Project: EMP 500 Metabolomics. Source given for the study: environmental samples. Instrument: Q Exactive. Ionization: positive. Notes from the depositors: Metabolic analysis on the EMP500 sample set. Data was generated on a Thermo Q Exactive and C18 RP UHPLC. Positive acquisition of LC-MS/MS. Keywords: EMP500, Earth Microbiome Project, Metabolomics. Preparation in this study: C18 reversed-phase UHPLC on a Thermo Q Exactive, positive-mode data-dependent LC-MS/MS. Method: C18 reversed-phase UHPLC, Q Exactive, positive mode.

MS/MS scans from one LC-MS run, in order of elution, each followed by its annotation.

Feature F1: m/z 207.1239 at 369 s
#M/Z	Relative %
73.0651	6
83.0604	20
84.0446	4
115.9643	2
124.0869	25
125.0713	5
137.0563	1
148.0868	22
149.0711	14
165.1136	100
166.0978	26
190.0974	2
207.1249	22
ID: C10H15N4O+; most likely C10H14N4O as [M+H]+. No structure assigned. Estimated probability 0.80.
Fragment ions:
73.0651 C4H9O+
83.0604 C4H7N2+
84.0446 C4H6NO+
124.0869 C6H10N3+
125.0713 C6H9N2O+
148.0868 C8H10N3+
149.0711 C8H9N2O+
165.1136 C8H13N4+
166.0978 C8H12N3O+
207.1249 C10H15N4O+ (precursor)

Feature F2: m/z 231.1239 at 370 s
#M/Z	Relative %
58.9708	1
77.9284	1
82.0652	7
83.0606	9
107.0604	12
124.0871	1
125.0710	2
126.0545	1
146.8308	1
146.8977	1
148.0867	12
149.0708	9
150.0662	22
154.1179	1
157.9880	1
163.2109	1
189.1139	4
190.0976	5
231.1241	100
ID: C12H15N4O+; most likely C12H14N4O as [M+H]+. No structure assigned. Estimated probability 0.87.
Fragment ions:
82.0652 C5H8N+
83.0606 C4H7N2+
107.0604 C6H7N2+
124.0871 C6H10N3+
125.0710 C6H9N2O+
148.0867 C8H10N3+
149.0708 C8H9N2O+
150.0662 C7H8N3O+
189.1139 C10H13N4+
190.0976 C10H12N3O+
231.1241 C12H15N4O+ (precursor)

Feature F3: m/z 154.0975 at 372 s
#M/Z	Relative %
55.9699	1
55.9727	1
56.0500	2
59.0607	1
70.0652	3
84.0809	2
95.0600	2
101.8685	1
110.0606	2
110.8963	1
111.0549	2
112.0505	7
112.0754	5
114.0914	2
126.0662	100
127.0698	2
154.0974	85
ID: Composition C7H12N3O+; not identified further. Estimated probability 1.00.
Fragment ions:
112.0505 C4H6N3O+
112.0754 C6H10NO+
126.0662 C5H8N3O+
154.0974 C7H12N3O+ (precursor)

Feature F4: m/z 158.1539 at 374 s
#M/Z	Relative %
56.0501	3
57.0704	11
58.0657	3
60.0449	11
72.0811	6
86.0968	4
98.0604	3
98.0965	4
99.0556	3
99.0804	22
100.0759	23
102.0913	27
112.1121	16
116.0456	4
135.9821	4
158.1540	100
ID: Composition C9H20NO+; not identified further. Estimated probability 0.98.
Fragment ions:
56.0501 C3H6N+
57.0704 C4H9+
58.0657 C3H8N+
60.0449 C2H6NO+
72.0811 C4H10N+
86.0968 C5H12N+
98.0965 C6H12N+
99.0804 C6H11O+
100.0759 C5H10NO+
102.0913 C5H12NO+
112.1121 C7H14N+
158.1540 C9H20NO+ (precursor)

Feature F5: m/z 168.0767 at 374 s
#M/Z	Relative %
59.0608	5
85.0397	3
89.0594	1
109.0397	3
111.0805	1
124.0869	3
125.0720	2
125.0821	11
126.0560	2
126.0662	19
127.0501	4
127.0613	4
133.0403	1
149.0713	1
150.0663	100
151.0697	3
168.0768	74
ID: C7H10N3O2+; most likely C7H9N3O2 as [M+H]+. No structure assigned. Estimated probability 0.97.
Candidates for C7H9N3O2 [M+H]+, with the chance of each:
N-(6-methoxypyrimidin-4-yl)acetamide, COc1cc(NC(C)=O)ncn1 6%
CC(=O)c1c(N)nc(C)[nH]c1=O (in silico) 4%
N-(2-methyl-6-oxo-1H-pyrimidin-4-yl)acetamide, CC(=O)Nc1cc(=O)[nH]c(C)n1 (in silico) 3%
something else 87%
Fragment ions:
59.0608 C2H7N2+
126.0662 C5H8N3O+
150.0663 C7H8N3O+
168.0768 C7H10N3O2+ (precursor)

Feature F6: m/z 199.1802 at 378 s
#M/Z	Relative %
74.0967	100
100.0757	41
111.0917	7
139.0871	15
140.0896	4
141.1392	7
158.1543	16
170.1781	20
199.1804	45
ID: C11H23N2O+; most likely C11H22N2O as [M+H]+. No structure assigned. Estimated probability 0.85.
Candidates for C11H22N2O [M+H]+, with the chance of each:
3-cyclohexyl-1,1-diethylurea, CCN(CC)C(=O)NC1CCCCC1 36%
something else 64%
Fragment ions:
74.0967 C4H12N+
100.0757 C5H10NO+
111.0917 C6H11N2+
141.1392 C8H17N2+
158.1543 C9H20NO+
199.1804 C11H23N2O+ (precursor)

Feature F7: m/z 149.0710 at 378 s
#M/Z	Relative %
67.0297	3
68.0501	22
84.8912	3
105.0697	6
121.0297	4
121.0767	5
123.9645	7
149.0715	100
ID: Composition C8H9N2O+; not identified further. Estimated probability 0.99.
Fragment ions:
67.0297 C3H3N2+
68.0501 C4H6N+
121.0767 C7H9N2+
149.0715 C8H9N2O+ (precursor)

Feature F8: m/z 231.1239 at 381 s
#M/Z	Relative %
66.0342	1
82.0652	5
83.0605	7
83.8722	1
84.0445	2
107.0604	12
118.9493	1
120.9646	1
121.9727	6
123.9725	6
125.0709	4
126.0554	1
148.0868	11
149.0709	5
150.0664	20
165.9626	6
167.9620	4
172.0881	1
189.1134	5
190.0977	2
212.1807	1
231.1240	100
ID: C12H15N4O+; most likely C12H14N4O as [M+H]+. No structure assigned. Estimated probability 0.95.
Candidates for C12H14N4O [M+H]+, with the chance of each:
Cc1cc(-n2c(C)nc(C)cc2=O)nc(C)n1 (in silico) 6%
Cc1cc(N2N=C(C3CC3)CC2=O)nc(C)n1 4%
something else 90%
Fragment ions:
66.0342 C4H4N+
82.0652 C5H8N+
83.0605 C4H7N2+
84.0445 C4H6NO+
107.0604 C6H7N2+
125.0709 C6H9N2O+
148.0868 C8H10N3+
149.0709 C8H9N2O+
150.0664 C7H8N3O+
189.1134 C10H13N4+
190.0977 C10H12N3O+
231.1240 C12H15N4O+ (precursor)
